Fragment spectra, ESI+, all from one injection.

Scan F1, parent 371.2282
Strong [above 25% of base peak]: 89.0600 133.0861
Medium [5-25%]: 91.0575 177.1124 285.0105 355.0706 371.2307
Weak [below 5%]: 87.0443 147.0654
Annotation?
[M+H]+ of C16H34O9: Octaethylene glycol, OCCOCCOCCOCCOCCOCCOCCOCCO. Likely class: Organooxygen compounds. Estimated probability 0.90. RT = 213 s.
Possible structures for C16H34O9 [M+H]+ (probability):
  Octaethylene glycol, OCCOCCOCCOCCOCCOCCOCCOCCO (0.90)
  none of these (0.10)
Fragment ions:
  m/z 89.0600 C4H9O2+ (piece *CCOCCO)
  m/z 133.0861 C6H13O3+ (piece *CCOCCOCCO)
  m/z 177.1124 C8H17O4+ (piece *CCOCCOCCOCCO)
  m/z 371.2307 precursor

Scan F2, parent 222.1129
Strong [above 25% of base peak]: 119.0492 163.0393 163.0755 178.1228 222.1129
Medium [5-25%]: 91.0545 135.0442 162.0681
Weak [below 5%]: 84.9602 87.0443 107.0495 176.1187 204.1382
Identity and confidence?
The ion is C12H16NO3+. Estimated probability 0.98. RT = 238 s.
Fragment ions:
  m/z 91.0545 C7H7+ (C5H9NO3 lost)
  m/z 119.0492 C8H7O+ (C4H9NO2 lost)
  m/z 135.0442 C8H7O2+ (C4H9NO lost)
  m/z 162.0681 C10H10O2+•
  m/z 163.0393 C9H7O3+ (C3H9N lost)
  m/z 163.0755 C10H11O2+ (C2H5NO lost)
  m/z 178.1228 C11H16NO+ (CO2 lost)
  m/z 222.1129 precursor

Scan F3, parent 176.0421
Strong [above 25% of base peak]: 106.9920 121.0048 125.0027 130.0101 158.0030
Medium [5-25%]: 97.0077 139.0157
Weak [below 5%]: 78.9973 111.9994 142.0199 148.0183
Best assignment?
Unassigned. RT = 204 s

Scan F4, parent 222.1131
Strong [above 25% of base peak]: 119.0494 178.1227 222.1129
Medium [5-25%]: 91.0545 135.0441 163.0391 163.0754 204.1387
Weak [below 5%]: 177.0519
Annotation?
The ion is C12H16NO3+. Possibly formed in the source. Estimated probability 1.00. RT = 220 s.
Fragment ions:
  m/z 91.0545 C7H7+ (C5H9NO3 lost)
  m/z 119.0494 C8H7O+ (C4H9NO2 lost)
  m/z 135.0441 C8H7O2+ (C4H9NO lost)
  m/z 163.0391 C9H7O3+ (C3H9N lost)
  m/z 163.0754 C10H11O2+ (C2H5NO lost)
  m/z 178.1227 C11H16NO+ (CO2 lost)
  m/z 222.1129 precursor

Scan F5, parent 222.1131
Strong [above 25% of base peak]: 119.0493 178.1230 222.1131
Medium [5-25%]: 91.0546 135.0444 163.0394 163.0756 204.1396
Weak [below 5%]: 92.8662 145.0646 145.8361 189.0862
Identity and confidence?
The ion is C12H16NO3+. Possibly formed in the source. Estimated probability 1.00. RT = 226 s.
Fragment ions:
  m/z 91.0546 C7H7+ (C5H9NO3 lost)
  m/z 119.0493 C8H7O+ (C4H9NO2 lost)
  m/z 135.0444 C8H7O2+ (C4H9NO lost)
  m/z 145.0646 C10H9O+ (C2H7NO2 lost)
  m/z 163.0394 C9H7O3+ (C3H9N lost)
  m/z 163.0756 C10H11O2+ (C2H5NO lost)
  m/z 178.1230 C11H16NO+ (CO2 lost)
  m/z 222.1131 precursor

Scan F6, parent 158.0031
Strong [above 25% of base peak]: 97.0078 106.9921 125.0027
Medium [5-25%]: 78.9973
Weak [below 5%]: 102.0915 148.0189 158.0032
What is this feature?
Not annotated. RT = 238 s

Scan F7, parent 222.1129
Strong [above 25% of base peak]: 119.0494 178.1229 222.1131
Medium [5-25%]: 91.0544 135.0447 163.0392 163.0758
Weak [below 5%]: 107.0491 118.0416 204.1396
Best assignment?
The ion is C12H16NO3+. Estimated probability 1.00. RT = 244 s.
Fragment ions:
  m/z 91.0544 C7H7+ (C5H9NO3 lost)
  m/z 119.0494 C8H7O+ (C4H9NO2 lost)
  m/z 135.0447 C8H7O2+ (C4H9NO lost)
  m/z 163.0392 C9H7O3+ (C3H9N lost)
  m/z 163.0758 C10H11O2+ (C2H5NO lost)
  m/z 178.1229 C11H16NO+ (CO2 lost)
  m/z 222.1131 precursor

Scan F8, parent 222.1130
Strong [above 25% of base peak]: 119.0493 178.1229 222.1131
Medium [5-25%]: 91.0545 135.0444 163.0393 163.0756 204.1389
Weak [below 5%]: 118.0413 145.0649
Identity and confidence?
The ion is C12H16NO3+. Estimated probability 1.00. RT = 214 s.
Fragment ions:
  m/z 91.0545 C7H7+ (C5H9NO3 lost)
  m/z 119.0493 C8H7O+ (C4H9NO2 lost)
  m/z 135.0444 C8H7O2+ (C4H9NO lost)
  m/z 163.0393 C9H7O3+ (C3H9N lost)
  m/z 163.0756 C10H11O2+ (C2H5NO lost)
  m/z 178.1229 C11H16NO+ (CO2 lost)
  m/z 222.1131 precursor

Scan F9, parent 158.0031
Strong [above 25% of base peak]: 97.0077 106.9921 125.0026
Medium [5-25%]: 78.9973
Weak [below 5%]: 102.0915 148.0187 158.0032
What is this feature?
Not annotated. RT = 209 s

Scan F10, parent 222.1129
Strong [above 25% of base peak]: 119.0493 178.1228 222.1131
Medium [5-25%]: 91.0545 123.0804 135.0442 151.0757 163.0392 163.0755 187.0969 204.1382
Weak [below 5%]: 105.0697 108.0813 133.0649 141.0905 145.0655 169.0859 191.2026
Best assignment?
The ion is C12H16NO3+. Estimated probability 0.98. RT = 209 s.
Fragment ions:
  m/z 91.0545 C7H7+ (C5H9NO3 lost)
  m/z 119.0493 C8H7O+ (C4H9NO2 lost)
  m/z 123.0804 C8H11O+ (C4H5NO2 lost)
  m/z 133.0649 C9H9O+ (C3H7NO2 lost)
  m/z 135.0442 C8H7O2+ (C4H9NO lost)
  m/z 145.0655 C10H9O+ (C2H7NO2 lost)
  m/z 151.0757 C9H11O2+ (C3H5NO lost)
  m/z 163.0392 C9H7O3+ (C3H9N lost)
  m/z 163.0755 C10H11O2+ (C2H5NO lost)
  m/z 169.0859 C9H13O3+ (C3H3N lost)
  m/z 178.1228 C11H16NO+ (CO2 lost)
  m/z 222.1131 precursor

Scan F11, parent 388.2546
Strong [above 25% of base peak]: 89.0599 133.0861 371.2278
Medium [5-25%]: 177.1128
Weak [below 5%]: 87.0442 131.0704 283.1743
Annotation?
[M+NH4]+ of C16H34O9: Octaethylene glycol, OCCOCCOCCOCCOCCOCCOCCOCCO. Likely class: Organooxygen compounds. Estimated probability 0.92. RT = 211 s.
Possible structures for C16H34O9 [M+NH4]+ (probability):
  Octaethylene glycol, OCCOCCOCCOCCOCCOCCOCCOCCO (0.92)
  none of these (0.08)
Fragment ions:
  m/z 89.0599 C4H9O2+ (piece *CCOCCO)
  m/z 133.0861 C6H13O3+ (piece *CCOCCOCCO)
  m/z 177.1128 C8H17O4+ (piece *CCOCCOCCOCCO)
  m/z 371.2278 C16H35O9+ (NH3 lost)

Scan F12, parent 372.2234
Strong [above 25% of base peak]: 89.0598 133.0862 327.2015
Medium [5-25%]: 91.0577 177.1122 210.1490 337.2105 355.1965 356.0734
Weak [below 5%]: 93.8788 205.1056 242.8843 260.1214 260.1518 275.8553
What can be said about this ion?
The ion is C15H34NO9+. Likely class: Carboxylic acids and derivatives. Estimated probability 0.97. RT = 240 s.
Fragment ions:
  m/z 89.0598 C4H9O2+
  m/z 133.0862 C6H13O3+
  m/z 177.1122 C8H17O4+ (C7H17NO5 lost)
  m/z 210.1490 C12H20NO2+ (C3H14O7 lost)
  m/z 327.2015 C14H31O8+ (CH3NO lost)
  m/z 355.1965 C15H31O9+ (NH3 lost)

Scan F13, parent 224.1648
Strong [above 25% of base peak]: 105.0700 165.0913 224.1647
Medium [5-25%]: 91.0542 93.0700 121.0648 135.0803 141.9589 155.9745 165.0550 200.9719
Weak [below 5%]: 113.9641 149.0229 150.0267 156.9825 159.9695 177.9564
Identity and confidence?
The ion is C13H22NO2+. Estimated probability 1.00. RT = 199 s.
Fragment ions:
  m/z 91.0542 C7H7+ (C6H15NO2 lost)
  m/z 93.0700 C7H9+ (C6H13NO2 lost)
  m/z 105.0700 C8H9+ (C5H13NO2 lost)
  m/z 121.0648 C8H9O+ (C5H13NO lost)
  m/z 135.0803 C9H11O+ (C4H11NO lost)
  m/z 165.0913 C10H13O2+ (C3H9N lost)
  m/z 224.1647 precursor

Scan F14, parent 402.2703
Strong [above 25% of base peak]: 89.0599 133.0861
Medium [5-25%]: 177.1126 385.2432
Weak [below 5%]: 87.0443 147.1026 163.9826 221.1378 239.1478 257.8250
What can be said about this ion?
Likely formula C17H36O9 ([M+NH4]+, ion C17H40NO9+). Likely class: Organooxygen compounds. Estimated probability 0.98. RT = 243 s.
Possible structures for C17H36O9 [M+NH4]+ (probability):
  COCCOCCOCCOCCOCCOCCOCCOCCO (0.23)
  OCCOCCOCCOCCCOCCOCCOCCOCCO (in silico) (0.06)
  OCCOCCOCCCOCCOCCOCCOCCOCCO (in silico) (0.03)
  none of these (0.68)
Fragment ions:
  m/z 87.0443 C4H7O2+
  m/z 89.0599 C4H9O2+
  m/z 133.0861 C6H13O3+
  m/z 177.1126 C8H17O4+
  m/z 385.2432 C17H37O9+ (NH3 lost)

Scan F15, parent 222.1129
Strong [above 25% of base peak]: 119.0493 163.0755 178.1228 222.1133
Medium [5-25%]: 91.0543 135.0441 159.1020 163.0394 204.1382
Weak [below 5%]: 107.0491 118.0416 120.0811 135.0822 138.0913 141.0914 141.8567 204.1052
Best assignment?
The ion is C12H16NO3+. Estimated probability 0.98. RT = 232 s.
Fragment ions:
  m/z 91.0543 C7H7+ (C5H9NO3 lost)
  m/z 107.0491 C7H7O+ (C5H9NO2 lost)
  m/z 119.0493 C8H7O+ (C4H9NO2 lost)
  m/z 135.0441 C8H7O2+ (C4H9NO lost)
  m/z 138.0913 C8H12NO+ (C4H4O2 lost)
  m/z 141.0914 C8H13O2+ (C4H3NO lost)
  m/z 163.0394 C9H7O3+ (C3H9N lost)
  m/z 163.0755 C10H11O2+ (C2H5NO lost)
  m/z 178.1228 C11H16NO+ (CO2 lost)
  m/z 222.1133 precursor

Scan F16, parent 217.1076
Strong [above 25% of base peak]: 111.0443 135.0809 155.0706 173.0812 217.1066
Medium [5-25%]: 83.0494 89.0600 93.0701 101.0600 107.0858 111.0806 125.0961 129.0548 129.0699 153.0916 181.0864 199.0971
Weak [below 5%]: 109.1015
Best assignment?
The ion is C10H17O5+. Estimated probability 0.99. RT = 227 s.
Fragment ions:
  m/z 83.0494 C5H7O+ (C5H10O4 lost)
  m/z 89.0600 C4H9O2+ (C6H8O3 lost)
  m/z 93.0701 C7H9+ (C3H8O5 lost)
  m/z 101.0600 C5H9O2+ (C5H8O3 lost)
  m/z 107.0858 C8H11+ (C2H6O5 lost)
  m/z 109.1015 C8H13+ (C2H4O5 lost)
  m/z 111.0443 C6H7O2+ (C4H10O3 lost)
  m/z 111.0806 C7H11O+ (C3H6O4 lost)
  m/z 125.0961 C8H13O+ (C2H4O4 lost)
  m/z 129.0548 C6H9O3+ (C4H8O2 lost)
  m/z 135.0809 C9H11O+ (CH6O4 lost)
  m/z 153.0916 C9H13O2+ (CH2O2 + H2O lost)
  m/z 155.0706 C8H11O3+ (C2H6O2 lost)
  m/z 173.0812 C8H13O4+ (C2H4O lost)
  m/z 181.0864 C10H13O3+ (2 H2O lost)
  m/z 199.0971 C10H15O4+ (H2O lost)
  m/z 217.1066 precursor

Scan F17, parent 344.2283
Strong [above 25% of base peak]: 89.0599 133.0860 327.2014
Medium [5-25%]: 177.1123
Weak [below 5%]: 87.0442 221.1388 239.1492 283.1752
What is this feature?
[M+NH4]+ of C14H30O8: heptaethylene glycol, OCCOCCOCCOCCOCCOCCOCCO. Likely class: Organooxygen compounds. Estimated probability 0.96. RT = 201 s.
Possible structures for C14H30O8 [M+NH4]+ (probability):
  heptaethylene glycol, OCCOCCOCCOCCOCCOCCOCCO (0.96)
  none of these (0.04)
Fragment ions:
  m/z 89.0599 C4H9O2+ (piece *CCOCCO)
  m/z 133.0860 C6H13O3+ (piece *CCOCCOCCO)
  m/z 177.1123 C8H17O4+ (piece *CCOCCOCCOCCO)
  m/z 239.1492 C10H23O6+ (piece *OCCOCCOCCOCCOCCO)
  m/z 327.2014 C14H31O8+ (NH3 lost)

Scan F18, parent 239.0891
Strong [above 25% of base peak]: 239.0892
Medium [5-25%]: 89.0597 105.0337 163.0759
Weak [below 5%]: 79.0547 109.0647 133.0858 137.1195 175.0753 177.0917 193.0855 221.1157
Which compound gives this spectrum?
The ion is C10H16NaO5+. Another ion of the same compound would help confirm this. Estimated probability 0.97. RT = 235 s.
Fragment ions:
  m/z 79.0547 C6H7+ (C4H9NaO5 lost)
  m/z 89.0597 C4H9O2+ (C6H7NaO3 lost)
  m/z 105.0337 C7H5O+ (C3H11NaO4 lost)
  m/z 109.0647 C7H9O+ (C3H7NaO4 lost)
  m/z 133.0858 C6H13O3+ (C4H3NaO2 lost)
  m/z 163.0759 C10H11O2+ (H5NaO3 lost)
  m/z 239.0892 precursor

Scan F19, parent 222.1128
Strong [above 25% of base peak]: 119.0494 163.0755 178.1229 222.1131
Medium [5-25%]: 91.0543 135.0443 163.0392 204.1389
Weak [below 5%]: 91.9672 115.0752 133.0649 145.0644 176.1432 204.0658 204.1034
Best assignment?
The ion is C12H16NO3+. Estimated probability 0.98. RT = 204 s.
Fragment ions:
  m/z 91.0543 C7H7+ (C5H9NO3 lost)
  m/z 119.0494 C8H7O+ (C4H9NO2 lost)
  m/z 135.0443 C8H7O2+ (C4H9NO lost)
  m/z 163.0392 C9H7O3+ (C3H9N lost)
  m/z 163.0755 C10H11O2+ (C2H5NO lost)
  m/z 178.1229 C11H16NO+ (CO2 lost)
  m/z 222.1131 precursor

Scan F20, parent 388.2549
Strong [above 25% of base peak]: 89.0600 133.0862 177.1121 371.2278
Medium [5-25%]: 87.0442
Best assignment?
[M+NH4]+ of C16H34O9: Octaethylene glycol, OCCOCCOCCOCCOCCOCCOCCOCCO. Likely class: Organooxygen compounds. Estimated probability 0.92. RT = 221 s.
Possible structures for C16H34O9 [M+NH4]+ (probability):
  Octaethylene glycol, OCCOCCOCCOCCOCCOCCOCCOCCO (0.92)
  none of these (0.08)
Fragment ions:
  m/z 87.0442 C4H7O2+
  m/z 89.0600 C4H9O2+ (piece *CCOCCO)
  m/z 133.0862 C6H13O3+ (piece *CCOCCOCCO)
  m/z 177.1121 C8H17O4+ (piece *CCOCCOCCOCCO)
  m/z 371.2278 C16H35O9+ (NH3 lost)

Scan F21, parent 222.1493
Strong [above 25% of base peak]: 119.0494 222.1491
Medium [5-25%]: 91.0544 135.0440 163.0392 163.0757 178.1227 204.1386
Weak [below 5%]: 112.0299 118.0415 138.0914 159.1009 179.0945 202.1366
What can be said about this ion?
The ion is C13H20NO2+. Estimated probability 0.91. RT = 231 s.
Fragment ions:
  m/z 91.0544 C7H7+ (C6H13NO2 lost)
  m/z 119.0494 C8H7O+ (C5H13NO lost)
  m/z 135.0440 C8H7O2+ (C5H13N lost)
  m/z 138.0914 C8H12NO+ (C5H8O lost)
  m/z 163.0757 C10H11O2+ (C3H9N lost)
  m/z 178.1227 C11H16NO+ (C2H4O lost)
  m/z 204.1386 C13H18NO+ (H2O lost)
  m/z 222.1491 precursor

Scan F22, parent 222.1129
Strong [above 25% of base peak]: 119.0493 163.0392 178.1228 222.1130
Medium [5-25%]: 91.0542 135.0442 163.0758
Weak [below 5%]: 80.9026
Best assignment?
The ion is C12H16NO3+. Estimated probability 1.00. RT = 249 s.
Fragment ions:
  m/z 91.0542 C7H7+ (C5H9NO3 lost)
  m/z 119.0493 C8H7O+ (C4H9NO2 lost)
  m/z 135.0442 C8H7O2+ (C4H9NO lost)
  m/z 163.0392 C9H7O3+ (C3H9N lost)
  m/z 163.0758 C10H11O2+ (C2H5NO lost)
  m/z 178.1228 C11H16NO+ (CO2 lost)
  m/z 222.1130 precursor

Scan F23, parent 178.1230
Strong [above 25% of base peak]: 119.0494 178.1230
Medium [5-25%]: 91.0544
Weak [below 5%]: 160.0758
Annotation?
The ion is C11H16NO+. Estimated probability 0.99. RT = 221 s.
Possible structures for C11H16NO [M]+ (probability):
  trimethyl(phenacyl)azanium, C[N+](C)(C)CC(=O)c1ccccc1 (0.19)
  [(E)-2-(4-hydroxyphenyl)ethenyl]-trimethylazanium, C[N+](C)(C)C=Cc1ccc(O)cc1 (0.06)
  trimethyl-(4-methylbenzoyl)azanium, Cc1ccc(C(=O)[N+](C)(C)C)cc1 (0.06)
  (2-formylphenyl)methyl-trimethylazanium, C[N+](C)(C)Cc1ccccc1C=O (0.04)
  none of these (0.65)
Fragment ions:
  m/z 91.0544 C7H7+ (C4H9NO lost)
  m/z 119.0494 C8H7O+ (C3H9N lost)
  m/z 178.1230 precursor

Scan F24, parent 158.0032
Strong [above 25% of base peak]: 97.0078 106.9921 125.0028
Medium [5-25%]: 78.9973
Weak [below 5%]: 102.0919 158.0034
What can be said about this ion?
Unassigned. RT = 214 s

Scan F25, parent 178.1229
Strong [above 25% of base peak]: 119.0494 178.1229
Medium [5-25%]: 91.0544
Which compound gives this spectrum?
The ion is C11H16NO+. Estimated probability 1.00. RT = 226 s.
Fragment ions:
  m/z 91.0544 C7H7+ (C4H9NO lost)
  m/z 119.0494 C8H7O+ (C3H9N lost)
  m/z 178.1229 precursor

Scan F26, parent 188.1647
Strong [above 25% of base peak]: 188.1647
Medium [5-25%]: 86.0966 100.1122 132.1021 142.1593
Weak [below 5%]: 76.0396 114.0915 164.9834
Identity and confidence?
Likely formula C10H21NO2 ([M+H]+, ion C10H22NO2+). Likely class: Carboxylic acids and derivatives. Estimated probability 0.99. RT = 205 s.
Possible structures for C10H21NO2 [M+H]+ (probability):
  2-(dibutylamino)acetic acid, CCCCN(CCCC)CC(=O)O (0.36)
  none of these (0.64)
Fragment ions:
  m/z 86.0966 C5H12N+ (C5H10O2 lost)
  m/z 100.1122 C6H14N+ (C4H8O2 lost)
  m/z 114.0915 C6H12NO+ (C4H10O lost)
  m/z 132.1021 C6H14NO2+ (C4H8 lost)
  m/z 142.1593 C9H20N+ (CH2O2 lost)
  m/z 188.1647 precursor

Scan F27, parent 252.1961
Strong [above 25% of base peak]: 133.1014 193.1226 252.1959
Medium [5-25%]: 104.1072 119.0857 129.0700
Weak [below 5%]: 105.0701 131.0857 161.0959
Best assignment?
The ion is C15H26NO2+. Estimated probability 1.00. RT = 254 s.
Fragment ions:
  m/z 104.1072 C5H14NO+ (C10H12O lost)
  m/z 119.0857 C9H11+ (C6H15NO2 lost)
  m/z 129.0700 C10H9+ (C5H17NO2 lost)
  m/z 133.1014 C10H13+ (C5H13NO2 lost)
  m/z 193.1226 C12H17O2+ (C3H9N lost)
  m/z 252.1959 precursor

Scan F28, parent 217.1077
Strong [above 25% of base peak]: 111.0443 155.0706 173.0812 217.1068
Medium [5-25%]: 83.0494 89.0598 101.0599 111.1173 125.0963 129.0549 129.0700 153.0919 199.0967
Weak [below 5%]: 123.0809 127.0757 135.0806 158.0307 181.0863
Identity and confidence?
The ion is C10H17O5+. Estimated probability 0.99. RT = 219 s.
Fragment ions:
  m/z 83.0494 C5H7O+ (C5H10O4 lost)
  m/z 89.0598 C4H9O2+ (C6H8O3 lost)
  m/z 101.0599 C5H9O2+ (C5H8O3 lost)
  m/z 111.0443 C6H7O2+ (C4H10O3 lost)
  m/z 111.1173 C8H15+ (C2H2O5 lost)
  m/z 123.0809 C8H11O+ (C2H6O4 lost)
  m/z 125.0963 C8H13O+ (C2H4O4 lost)
  m/z 129.0549 C6H9O3+ (C4H8O2 lost)
  m/z 135.0806 C9H11O+ (CH6O4 lost)
  m/z 153.0919 C9H13O2+ (CH2O2 + H2O lost)
  m/z 155.0706 C8H11O3+ (C2H6O2 lost)
  m/z 173.0812 C8H13O4+ (C2H4O lost)
  m/z 181.0863 C10H13O3+ (2 H2O lost)
  m/z 199.0967 C10H15O4+ (H2O lost)
  m/z 217.1068 precursor

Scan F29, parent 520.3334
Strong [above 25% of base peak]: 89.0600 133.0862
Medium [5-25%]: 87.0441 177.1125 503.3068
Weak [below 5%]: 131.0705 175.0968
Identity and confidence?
C22H46O12, seen as [M+NH4]+. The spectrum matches undecaethylene glycol, O(CCO)CCOCCOCCOCCOCCOCCOCCOCCOCCOCCO (MSI level 2). Class: Organic oxygen compounds / Organooxygen compounds. RT = 253 s.
Fragment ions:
  m/z 87.0441 C4H7O2+
  m/z 89.0600 C4H9O2+ (piece *CCOCCO)
  m/z 131.0705 C6H11O3+
  m/z 133.0862 C6H13O3+ (piece *CCOCCOCCO)
  m/z 175.0968 C8H15O4+
  m/z 177.1125 C8H17O4+ (piece *CCOCCOCCOCCO)
  m/z 503.3068 C22H47O12+ (NH3 lost)

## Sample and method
Acquired on: Q-Exactive
Method: Q-Exactive LC-MS/MS
Run type: blank
Title: DOM Scripps Pier - 02162016
Accession: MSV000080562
